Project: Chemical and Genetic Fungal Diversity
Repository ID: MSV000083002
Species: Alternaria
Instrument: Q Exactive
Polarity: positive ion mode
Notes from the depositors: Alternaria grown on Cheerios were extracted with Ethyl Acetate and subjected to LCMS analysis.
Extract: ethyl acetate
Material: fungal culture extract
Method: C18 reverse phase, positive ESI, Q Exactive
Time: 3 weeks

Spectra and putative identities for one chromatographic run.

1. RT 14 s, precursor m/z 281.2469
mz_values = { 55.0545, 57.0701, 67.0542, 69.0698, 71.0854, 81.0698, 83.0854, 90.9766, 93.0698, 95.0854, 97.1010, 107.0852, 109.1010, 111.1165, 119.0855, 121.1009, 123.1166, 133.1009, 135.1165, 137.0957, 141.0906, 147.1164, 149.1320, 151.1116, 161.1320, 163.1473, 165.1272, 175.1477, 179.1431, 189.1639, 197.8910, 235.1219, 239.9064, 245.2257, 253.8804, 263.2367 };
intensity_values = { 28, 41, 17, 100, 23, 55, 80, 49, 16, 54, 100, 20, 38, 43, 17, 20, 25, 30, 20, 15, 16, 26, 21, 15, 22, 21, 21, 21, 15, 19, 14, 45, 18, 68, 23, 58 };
assignment = ["C4H7+", "C4H9+", "C5H7+", "C5H9+", "C5H11+", "C6H9+", "C6H11+", "", "C7H9+", "C7H11+", "C7H13+", "C8H11+", "C8H13+", "C8H15+", "C9H11+", "C9H13+", "C9H15+", "C10H13+", "C10H15+", "C9H13O+", "C8H13O2+", "C11H15+", "C11H17+", "C10H15O+", "", "C12H19+", "C11H17O+", "", "C12H19O+", "", "", "", "", "C18H29+ (loss of 2 H2O)", "", "C18H31O+ (loss of H2O)"]
Interpretation: The ion is C18H33O2+. Likely class: Fatty Acyls.

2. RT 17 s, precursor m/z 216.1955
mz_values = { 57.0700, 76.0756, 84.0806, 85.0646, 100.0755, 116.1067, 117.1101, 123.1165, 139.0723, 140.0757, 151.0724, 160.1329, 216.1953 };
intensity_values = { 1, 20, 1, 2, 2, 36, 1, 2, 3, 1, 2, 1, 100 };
assignment = ["", "C3H10NO+", "", "C5H9O+", "C5H10NO+", "C6H14NO+", "", "C9H15+ (loss of C3H11NO2)", "", "", "", "", "C12H26NO2+ precursor"]
Interpretation: Likely formula C12H25NO2 ([M+H]+, ion C12H26NO2+).
Structure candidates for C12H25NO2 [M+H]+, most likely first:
- 1-(2-hydroxypropyl)-2,2,6,6-tetramethylpiperidin-4-ol, CC(O)CN1C(C)(C)CC(O)CC1(C)C: 0.30
- 1-(3-hydroxypropyl)-2,2,6,6-tetramethylpiperidin-4-ol, CC1(C)CC(O)CC(C)(C)N1CCCO (in silico): 0.08
- 1-(2-methoxyethyl)-2,2,6,6-tetramethylpiperidin-4-ol, COCCN1C(C)(C)CC(O)CC1(C)C: 0.04
- other: 0.58

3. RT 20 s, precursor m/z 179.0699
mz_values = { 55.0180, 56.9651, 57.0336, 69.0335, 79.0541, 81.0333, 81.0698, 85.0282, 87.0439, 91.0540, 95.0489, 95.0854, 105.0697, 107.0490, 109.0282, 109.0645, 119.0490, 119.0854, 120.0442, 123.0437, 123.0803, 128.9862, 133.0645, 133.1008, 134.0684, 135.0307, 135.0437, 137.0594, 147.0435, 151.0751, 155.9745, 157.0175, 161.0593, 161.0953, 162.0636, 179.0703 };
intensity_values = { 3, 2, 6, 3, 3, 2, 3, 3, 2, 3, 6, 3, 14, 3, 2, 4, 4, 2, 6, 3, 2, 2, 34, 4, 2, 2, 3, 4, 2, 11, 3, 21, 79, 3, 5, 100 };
assignment = ["", "", "C3H5O+", "", "", "", "", "C4H5O2+ (loss of C6H6O)", "", "", "C6H7O+ (loss of C4H4O2)", "", "C8H9+ (loss of C2H2O3)", "", "", "C7H9O+ (loss of C3H2O2)", "C8H7O+ (loss of C2H4O2)", "", "", "C7H7O2+ (loss of C3H4O)", "", "", "C9H9O+ (loss of CH2O2)", "", "", "", "", "C8H9O2+ (loss of C2H2O)", "", "C9H11O2+ (loss of CO)", "", "", "C10H9O2+ (loss of H2O)", "", "", "C10H11O3+ precursor"]
Interpretation: The ion is C10H11O3+.

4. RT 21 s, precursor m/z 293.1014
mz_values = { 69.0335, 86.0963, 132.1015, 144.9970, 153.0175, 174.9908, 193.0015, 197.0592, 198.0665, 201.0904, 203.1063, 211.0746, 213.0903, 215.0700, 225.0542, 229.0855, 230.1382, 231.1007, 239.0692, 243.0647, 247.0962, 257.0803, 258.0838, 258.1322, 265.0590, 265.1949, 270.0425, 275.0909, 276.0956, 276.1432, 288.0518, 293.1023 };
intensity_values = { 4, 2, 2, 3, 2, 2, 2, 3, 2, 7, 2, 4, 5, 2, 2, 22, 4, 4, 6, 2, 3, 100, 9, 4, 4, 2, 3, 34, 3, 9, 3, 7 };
assignment = ["C4H5O+", "", "", "", "", "", "", "C13H9O2+ (loss of C2H8O4)", "", "C13H13O2+ (loss of C2H4O4)", "C13H15O2+ (loss of C2H2O4)", "C14H11O2+ (loss of CH6O4)", "C14H13O2+ (loss of CH4O4)", "C13H11O3+ (loss of C2H6O3)", "C14H9O3+ (loss of CH8O3)", "C14H13O3+ (loss of CH2O2 + H2O)", "", "C14H15O3+ (loss of CH2O3)", "C15H11O3+ (loss of 3 H2O)", "", "", "C15H13O4+ (loss of 2 H2O)", "", "", "", "", "", "C15H15O5+ (loss of H2O)", "", "", "", "C15H17O6+ precursor"]
Interpretation: Tentative: Altenuene (C15H16O6, [M+H]+), c1(O)cc(OC)cc2c1C(=O)OC1(C)CC(O)C(O)C=C21, or a close isomer. Belongs to Benzopyrans.

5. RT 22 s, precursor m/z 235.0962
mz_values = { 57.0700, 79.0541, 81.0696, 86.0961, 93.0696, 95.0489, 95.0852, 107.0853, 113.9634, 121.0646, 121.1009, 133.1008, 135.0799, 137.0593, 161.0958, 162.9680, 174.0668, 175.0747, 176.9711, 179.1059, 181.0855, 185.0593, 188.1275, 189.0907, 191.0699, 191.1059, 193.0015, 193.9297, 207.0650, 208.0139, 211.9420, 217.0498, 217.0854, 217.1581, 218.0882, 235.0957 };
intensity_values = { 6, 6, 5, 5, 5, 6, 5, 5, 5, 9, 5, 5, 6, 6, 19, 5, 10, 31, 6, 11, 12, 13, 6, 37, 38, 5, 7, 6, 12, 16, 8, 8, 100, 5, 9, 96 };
assignment = ["C4H9+", "C6H7+", "C6H9+", "", "C7H9+", "C6H7O+", "C7H11+", "C8H11+", "", "C8H9O+", "C9H13+", "C10H13+", "C9H11O+", "C8H9O2+ (loss of C5H6O2)", "C11H13O+ (loss of C2H2O3)", "", "", "C11H11O2+ (loss of C2H4O2)", "", "C11H15O2+ (loss of C2O2)", "C10H13O3+ (loss of C3H2O)", "C12H9O2+ (loss of CH6O2)", "", "C12H13O2+ (loss of CH2O2)", "C11H11O3+ (loss of C2H4O)", "C12H15O2+ (loss of CO2)", "", "", "C11H11O4+ (loss of C2H4)", "", "", "", "C13H13O3+ (loss of H2O)", "", "", "C13H15O4+ precursor"]
Interpretation: Likely formula C13H14O4 ([M+H]+, ion C13H15O4+).

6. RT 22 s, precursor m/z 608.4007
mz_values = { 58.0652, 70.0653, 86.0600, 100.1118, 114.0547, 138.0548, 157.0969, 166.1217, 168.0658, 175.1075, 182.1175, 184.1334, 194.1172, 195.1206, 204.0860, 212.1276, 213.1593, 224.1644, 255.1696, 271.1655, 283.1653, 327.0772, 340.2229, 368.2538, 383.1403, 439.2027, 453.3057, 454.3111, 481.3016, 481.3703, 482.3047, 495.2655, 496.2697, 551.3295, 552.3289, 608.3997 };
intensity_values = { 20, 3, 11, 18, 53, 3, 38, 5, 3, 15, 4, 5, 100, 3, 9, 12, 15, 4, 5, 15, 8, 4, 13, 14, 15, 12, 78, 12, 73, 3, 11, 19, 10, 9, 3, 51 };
assignment = ["C3H8N+", "", "C4H8NO+", "C6H14N+", "C5H8NO2+", "", "C7H13N2O2+", "C10H16NO+", "", "C7H15N2O3+", "", "C10H18NO2+", "C11H16NO2+", "", "C8H14NO5+", "C11H18NO3+", "C11H21N2O2+", "", "C13H23N2O3+", "C13H23N2O4+", "C14H23N2O4+", "", "C17H30N3O4+", "C19H34N3O4+", "", "", "C23H41N4O5+", "", "C24H41N4O6+", "", "", "", "", "", "", "C31H54N5O7+ precursor"]
Interpretation: Likely formula C31H53N5O7 ([M+H]+, ion C31H54N5O7+). Likely class: Peptidomimetics.
Structure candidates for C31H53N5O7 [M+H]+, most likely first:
- CCC(C)C1NC(=O)C2CCCN2C(=O)C(C(C)CC)OC(=O)CCNC(=O)C(C)N(C)C(=O)C(C(C)CC)N(C)C1=O: 0.07
- CCC(C)C1N=C(O)C2CCCN2C(=O)C(CC(C)C)OC(=O)CCN=C(O)C(C)N(C)C(=O)C(C(C)CC)N(C)C1=O: 0.06
- other: 0.87

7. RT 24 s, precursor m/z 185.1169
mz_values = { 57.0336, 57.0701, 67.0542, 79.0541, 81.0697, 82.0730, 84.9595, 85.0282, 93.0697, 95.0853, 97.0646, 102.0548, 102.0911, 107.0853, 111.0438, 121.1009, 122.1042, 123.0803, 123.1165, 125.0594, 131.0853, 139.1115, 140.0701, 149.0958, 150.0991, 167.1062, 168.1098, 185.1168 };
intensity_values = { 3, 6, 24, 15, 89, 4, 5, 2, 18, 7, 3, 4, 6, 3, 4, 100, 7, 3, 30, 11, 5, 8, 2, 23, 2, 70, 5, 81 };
assignment = ["", "C4H9+", "C5H7+", "C6H7+", "C6H9+", "", "", "", "C7H9+ (loss of C3H8O3)", "C7H11+ (loss of C3H6O3)", "", "", "", "", "", "C9H13+ (loss of CH2O2 + H2O)", "", "", "C9H15+ (loss of CH2O3)", "C7H9O2+ (loss of C3H8O)", "C10H11+ (loss of 3 H2O)", "C9H15O+ (loss of CH2O2)", "", "C10H13O+ (loss of 2 H2O)", "", "C10H15O2+ (loss of H2O)", "", "C10H17O3+ precursor"]
Interpretation: The ion is C10H17O3+.

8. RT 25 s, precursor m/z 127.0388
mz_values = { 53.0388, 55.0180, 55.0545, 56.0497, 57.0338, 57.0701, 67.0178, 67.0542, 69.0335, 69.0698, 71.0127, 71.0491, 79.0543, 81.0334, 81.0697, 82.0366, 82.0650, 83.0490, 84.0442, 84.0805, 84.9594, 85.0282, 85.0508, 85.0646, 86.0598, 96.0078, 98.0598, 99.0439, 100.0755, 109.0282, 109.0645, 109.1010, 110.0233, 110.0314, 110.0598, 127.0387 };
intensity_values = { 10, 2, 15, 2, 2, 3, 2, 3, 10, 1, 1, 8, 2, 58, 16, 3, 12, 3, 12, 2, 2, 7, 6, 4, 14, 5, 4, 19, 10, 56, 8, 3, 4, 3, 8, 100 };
assignment = ["C4H5+ (loss of C2H2O3)", "", "C4H7+ (loss of C2O3)", "", "", "", "", "", "C4H5O+ (loss of C2H2O2)", "", "", "C4H7O+ (loss of C2O2)", "", "C5H5O+ (loss of CH2O2)", "", "", "", "C5H7O+ (loss of CO2)", "", "", "", "C4H5O2+ (loss of C2H2O)", "", "", "", "", "", "C5H7O2+ (loss of CO)", "", "C6H5O2+ (loss of H2O)", "", "", "", "", "", "C6H7O3+ precursor"]
Interpretation: The ion is C6H7O3+.

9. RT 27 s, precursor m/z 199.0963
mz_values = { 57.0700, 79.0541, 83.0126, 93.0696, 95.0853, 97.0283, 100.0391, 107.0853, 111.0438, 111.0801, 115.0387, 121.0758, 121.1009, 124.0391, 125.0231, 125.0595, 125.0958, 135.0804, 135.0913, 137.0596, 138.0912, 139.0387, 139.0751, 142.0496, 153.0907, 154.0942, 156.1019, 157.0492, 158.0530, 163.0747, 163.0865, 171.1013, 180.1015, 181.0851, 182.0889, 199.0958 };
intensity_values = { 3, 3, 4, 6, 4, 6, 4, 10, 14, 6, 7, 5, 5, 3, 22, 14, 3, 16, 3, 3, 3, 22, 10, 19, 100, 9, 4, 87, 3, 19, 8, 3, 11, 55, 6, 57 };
assignment = ["", "", "C4H3O2+", "C7H9+", "C7H11+", "C5H5O2+", "", "C8H11+ (loss of C2H4O4)", "C6H7O2+ (loss of C4H8O2)", "C7H11O+ (loss of C3H4O3)", "C5H7O3+ (loss of C5H8O)", "", "C9H13+ (loss of CH2O4)", "", "C6H5O3+ (loss of C4H10O)", "C7H9O2+ (loss of C3H6O2)", "", "C9H11O+ (loss of CH2O2 + H2O)", "", "", "", "C7H7O3+ (loss of C3H8O)", "C8H11O2+ (loss of C2H4O2)", "", "C9H13O2+ (loss of CH2O2)", "", "", "C7H9O4+ (loss of C3H6)", "", "C10H11O2+ (loss of 2 H2O)", "", "", "", "C10H13O3+ (loss of H2O)", "", "C10H15O4+ precursor"]
Interpretation: Likely formula C10H14O4 ([M+H]+, ion C10H15O4+).

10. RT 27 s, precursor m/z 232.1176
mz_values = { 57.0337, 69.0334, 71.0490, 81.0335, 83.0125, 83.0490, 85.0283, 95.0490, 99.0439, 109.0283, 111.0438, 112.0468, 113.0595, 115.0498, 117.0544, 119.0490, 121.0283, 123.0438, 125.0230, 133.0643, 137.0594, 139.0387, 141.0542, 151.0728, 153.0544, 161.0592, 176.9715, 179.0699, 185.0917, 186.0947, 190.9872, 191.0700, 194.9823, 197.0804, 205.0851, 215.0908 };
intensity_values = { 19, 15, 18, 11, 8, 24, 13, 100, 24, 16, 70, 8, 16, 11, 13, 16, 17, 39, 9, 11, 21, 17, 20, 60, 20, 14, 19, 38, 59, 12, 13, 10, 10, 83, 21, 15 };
assignment = ["C3H5O+", "C4H5O+", "C4H7O+", "C5H5O+", "C4H3O2+", "C5H7O+", "C4H5O2+", "C6H7O+", "C5H7O2+", "C6H5O2+", "C6H7O2+", "", "C6H9O2+", "", "C5H9O3+", "C8H7O+", "C7H5O2+", "C7H7O2+", "C6H5O3+", "C9H9O+ (loss of CH9NO4)", "C8H9O2+ (loss of C2H9NO3)", "C7H7O3+ (loss of C3H11NO2)", "C7H9O3+ (loss of C3H9NO2)", "", "C8H9O3+ (loss of C2H9NO2)", "C10H9O2+ (loss of H9NO3)", "", "C10H11O3+ (loss of 2 H2O + NH3)", "", "", "", "", "", "C10H13O4+ (loss of H2O + NH3)", "", "C10H15O5+ (loss of NH3)"]
Interpretation: Likely formula C10H14O5 ([M+NH4]+, ion C10H18NO5+).

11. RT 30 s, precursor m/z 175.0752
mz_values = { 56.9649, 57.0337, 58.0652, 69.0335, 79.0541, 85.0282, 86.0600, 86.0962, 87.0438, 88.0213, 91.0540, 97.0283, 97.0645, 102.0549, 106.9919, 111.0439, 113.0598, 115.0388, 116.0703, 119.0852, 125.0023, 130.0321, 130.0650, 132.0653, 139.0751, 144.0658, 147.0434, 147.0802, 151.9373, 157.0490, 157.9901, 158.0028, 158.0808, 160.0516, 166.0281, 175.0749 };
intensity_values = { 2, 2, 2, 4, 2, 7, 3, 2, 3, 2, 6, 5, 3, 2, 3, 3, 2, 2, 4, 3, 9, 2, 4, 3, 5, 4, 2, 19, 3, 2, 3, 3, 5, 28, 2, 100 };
assignment = ["", "C3H5O+", "", "C4H5O+", "C6H7+ (loss of C5H4O2)", "C4H5O2+ (loss of C7H6)", "", "", "C4H7O2+ (loss of C7H4)", "", "C7H7+ (loss of C4H4O2)", "C5H5O2+ (loss of C6H6)", "", "", "", "C6H7O2+ (loss of C5H4)", "", "", "", "C9H11+ (loss of C2O2)", "", "", "", "", "", "", "C9H7O2+ (loss of C2H4)", "C10H11O+ (loss of CO)", "", "", "", "", "", "C10H8O2+•", "", "C11H11O2+ precursor"]
Interpretation: The ion is C11H11O2+.

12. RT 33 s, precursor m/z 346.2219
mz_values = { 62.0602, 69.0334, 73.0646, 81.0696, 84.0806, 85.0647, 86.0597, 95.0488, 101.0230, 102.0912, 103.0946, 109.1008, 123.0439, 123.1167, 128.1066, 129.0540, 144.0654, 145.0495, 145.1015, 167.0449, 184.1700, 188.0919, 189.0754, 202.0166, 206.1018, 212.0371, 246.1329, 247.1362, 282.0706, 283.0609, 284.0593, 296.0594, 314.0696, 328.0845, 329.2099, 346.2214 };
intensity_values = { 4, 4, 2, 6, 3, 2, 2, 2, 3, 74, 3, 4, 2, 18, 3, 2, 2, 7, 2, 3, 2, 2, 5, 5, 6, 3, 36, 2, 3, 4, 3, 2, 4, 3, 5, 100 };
assignment = ["C2H8NO+", "C4H5O+", "", "C6H9+", "C5H10N+", "", "", "", "", "C5H12NO+", "", "C8H13+", "", "C9H15+", "", "", "", "C6H9O4+", "", "", "", "", "C8H13O5+", "", "C8H16NO5+", "", "C11H20NO5+", "", "", "", "", "", "", "", "", "C17H32NO6+ precursor"]
Interpretation: Likely formula C17H31NO6 ([M+H]+, ion C17H32NO6+).
Structure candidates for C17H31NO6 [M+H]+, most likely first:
- CC1(C)CC(O)CC(C)(C)N1CCOC(=O)CCC(=O)OCCO (in silico): 0.16
- COC(=O)CC(OCCN1C(C)(C)CC(O)CC1(C)C)C(=O)OC: 0.03
- other: 0.81

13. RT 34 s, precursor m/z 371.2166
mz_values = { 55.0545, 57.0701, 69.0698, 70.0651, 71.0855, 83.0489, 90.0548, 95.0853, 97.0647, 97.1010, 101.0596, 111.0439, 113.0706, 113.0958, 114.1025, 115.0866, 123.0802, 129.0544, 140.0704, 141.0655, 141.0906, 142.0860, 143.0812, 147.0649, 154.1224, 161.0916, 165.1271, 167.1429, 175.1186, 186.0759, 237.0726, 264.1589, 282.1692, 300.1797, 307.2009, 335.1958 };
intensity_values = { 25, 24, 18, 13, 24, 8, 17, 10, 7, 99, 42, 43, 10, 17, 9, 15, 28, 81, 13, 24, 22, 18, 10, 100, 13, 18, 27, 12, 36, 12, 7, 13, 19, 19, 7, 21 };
assignment = ["C4H7+", "C4H9+", "C5H9+", "C4H8N+", "C5H11+", "C5H7O+", "C3H8NO2+", "C7H11+", "C6H9O+", "C7H13+", "C5H9O2+", "C6H7O2+", "C5H9N2O+", "C7H13O+", "", "C5H11N2O+", "C8H11O+", "C6H9O3+", "C7H10NO2+", "C6H9N2O2+", "C8H13O2+", "C7H12NO2+", "C6H11N2O2+", "C6H11O4+", "C9H16NO+", "C6H13N2O3+", "C11H17O+", "C11H19O+", "", "C8H12NO4+", "", "C15H22NO3+", "C15H24NO4+ (loss of C3H7NO2)", "C15H26NO5+ (loss of C3H5NO)", "C17H27N2O3+ (loss of CH2O2 + H2O)", "C18H27N2O4+ (loss of 2 H2O)"]
Interpretation: C18H31N2O6+ fits the precursor and fragments; [M+H]+ of C18H30N2O6. Structure not assigned.

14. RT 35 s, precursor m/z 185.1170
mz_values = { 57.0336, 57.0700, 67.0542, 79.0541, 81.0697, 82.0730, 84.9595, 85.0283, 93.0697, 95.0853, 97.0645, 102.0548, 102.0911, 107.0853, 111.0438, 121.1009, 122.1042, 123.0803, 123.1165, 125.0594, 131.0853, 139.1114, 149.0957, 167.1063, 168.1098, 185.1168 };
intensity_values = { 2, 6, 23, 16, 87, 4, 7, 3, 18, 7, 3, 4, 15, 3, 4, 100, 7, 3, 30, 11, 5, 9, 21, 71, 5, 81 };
assignment = ["", "C4H9+", "C5H7+", "C6H7+", "C6H9+", "", "", "", "C7H9+ (loss of C3H8O3)", "C7H11+ (loss of C3H6O3)", "", "", "", "", "C6H7O2+ (loss of C4H10O)", "C9H13+ (loss of CH2O2 + H2O)", "", "", "C9H15+ (loss of CH2O3)", "C7H9O2+ (loss of C3H8O)", "C10H11+ (loss of 3 H2O)", "C9H15O+ (loss of CH2O2)", "C10H13O+ (loss of 2 H2O)", "C10H15O2+ (loss of H2O)", "", "C10H17O3+ precursor"]
Interpretation: The ion is C10H17O3+.

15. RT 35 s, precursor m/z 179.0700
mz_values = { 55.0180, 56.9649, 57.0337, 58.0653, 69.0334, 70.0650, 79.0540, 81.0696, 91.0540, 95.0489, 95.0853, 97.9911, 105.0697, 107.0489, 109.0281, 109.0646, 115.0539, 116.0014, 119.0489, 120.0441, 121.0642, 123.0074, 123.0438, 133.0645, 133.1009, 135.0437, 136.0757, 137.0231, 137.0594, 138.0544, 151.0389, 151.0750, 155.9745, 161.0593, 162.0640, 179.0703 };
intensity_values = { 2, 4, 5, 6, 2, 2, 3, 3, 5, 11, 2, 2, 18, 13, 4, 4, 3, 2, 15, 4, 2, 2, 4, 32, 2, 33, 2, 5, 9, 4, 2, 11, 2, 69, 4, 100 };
assignment = ["", "", "C3H5O+", "", "", "", "C6H7+", "", "C7H7+ (loss of C3H4O3)", "C6H7O+ (loss of C4H4O2)", "", "", "C8H9+ (loss of C2H2O3)", "C7H7O+ (loss of C3H4O2)", "C6H5O2+ (loss of C4H6O)", "C7H9O+ (loss of C3H2O2)", "", "", "C8H7O+ (loss of C2H4O2)", "", "", "", "C7H7O2+ (loss of C3H4O)", "C9H9O+ (loss of CH2O2)", "", "C8H7O2+ (loss of C2H4O)", "", "C7H5O3+ (loss of C3H6)", "C8H9O2+ (loss of C2H2O)", "", "", "C9H11O2+ (loss of CO)", "", "C10H9O2+ (loss of H2O)", "", "C10H11O3+ precursor"]
Interpretation: The ion is C10H11O3+.

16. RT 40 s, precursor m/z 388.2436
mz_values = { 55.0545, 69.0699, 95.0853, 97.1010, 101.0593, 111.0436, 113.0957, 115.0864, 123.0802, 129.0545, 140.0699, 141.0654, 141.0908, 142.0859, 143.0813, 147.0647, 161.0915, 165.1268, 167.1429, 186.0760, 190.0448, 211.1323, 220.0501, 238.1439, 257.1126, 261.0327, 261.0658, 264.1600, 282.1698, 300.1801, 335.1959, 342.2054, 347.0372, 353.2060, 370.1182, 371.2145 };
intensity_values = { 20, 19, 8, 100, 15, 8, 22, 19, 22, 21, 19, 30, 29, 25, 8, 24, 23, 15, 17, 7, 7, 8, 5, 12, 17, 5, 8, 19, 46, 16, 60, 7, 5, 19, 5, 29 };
assignment = ["C4H7+", "C5H9+", "C7H11+", "C7H13+", "C5H9O2+", "C6H7O2+", "C7H13O+", "C5H11N2O+", "C8H11O+", "C6H9O3+", "C7H10NO2+", "C6H9N2O2+", "C8H13O2+", "C7H12NO2+", "C6H11N2O2+", "C6H11O4+", "C6H13N2O3+", "C11H17O+", "C11H19O+", "C8H12NO4+", "C5H8N3O5+", "C12H19O3+", "", "C13H20NO3+", "C11H17N2O5+", "", "", "", "C15H24NO4+", "C15H26NO5+ (loss of C3H8N2O)", "C18H27N2O4+ (loss of 2 H2O + NH3)", "", "", "C18H29N2O5+ (loss of H2O + NH3)", "", ""]
Interpretation: Likely formula C18H30N2O6 ([M+NH4]+, ion C18H34N3O6+).

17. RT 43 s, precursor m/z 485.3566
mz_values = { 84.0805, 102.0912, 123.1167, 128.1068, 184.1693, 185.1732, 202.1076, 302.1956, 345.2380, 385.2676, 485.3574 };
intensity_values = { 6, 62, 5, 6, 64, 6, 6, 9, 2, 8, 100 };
assignment = ["C5H10N+", "C5H12NO+", "C9H15+", "C7H14NO+", "C11H22NO+", "", "C9H16NO4+", "C15H28NO5+", "", "", "C26H49N2O6+ precursor"]
Interpretation: Likely formula C26H48N2O6 ([M+H]+, ion C26H49N2O6+). Likely class: Piperidines.
Structure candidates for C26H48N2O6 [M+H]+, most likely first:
- CC1(C)CC(OC(=O)CCC(=O)OC2CC(C)(C)N(CCO)C(C)(C)C2)CC(C)(C)N1CCO: 0.49
- CCON1C(C)(C)CC(OC(=O)CCC(=O)OC2CC(C)(C)N(OCC)C(C)(C)C2)CC1(C)C: 0.05
- other: 0.46

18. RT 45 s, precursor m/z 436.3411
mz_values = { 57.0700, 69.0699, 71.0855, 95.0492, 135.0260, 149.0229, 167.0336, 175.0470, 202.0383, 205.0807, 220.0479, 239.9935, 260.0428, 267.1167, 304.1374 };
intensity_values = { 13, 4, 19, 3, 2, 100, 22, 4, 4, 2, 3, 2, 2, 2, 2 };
assignment = ["C4H9+", "C5H9+", "C5H11+", "", "", "C8H5O3+", "C8H7O4+", "", "", "", "", "", "", "", ""]
Interpretation: Likely formula C26H42O4 ([M+NH4]+, ion C26H46NO4+). Likely class: Benzene and substituted derivatives.
Structure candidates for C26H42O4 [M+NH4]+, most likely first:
- Dinonyl phthalate, CCCCCCCCCOC(=O)c1ccccc1C(=O)OCCCCCCCCC: 0.11
- Octyl decyl phthalate, CCCCCCCCCCOC(=O)c1ccccc1C(=O)OCCCCCCCC: 0.05
- 1-O-heptyl 2-O-undecyl benzene-1,2-dicarboxylate, CCCCCCCCCCCOC(=O)c1ccccc1C(=O)OCCCCCCC: 0.04
- bis(2-ethylheptyl) benzene-1,2-dicarboxylate, CCCCCC(CC)COC(=O)c1ccccc1C(=O)OCC(CC)CCCCC: 0.03
- other: 0.77
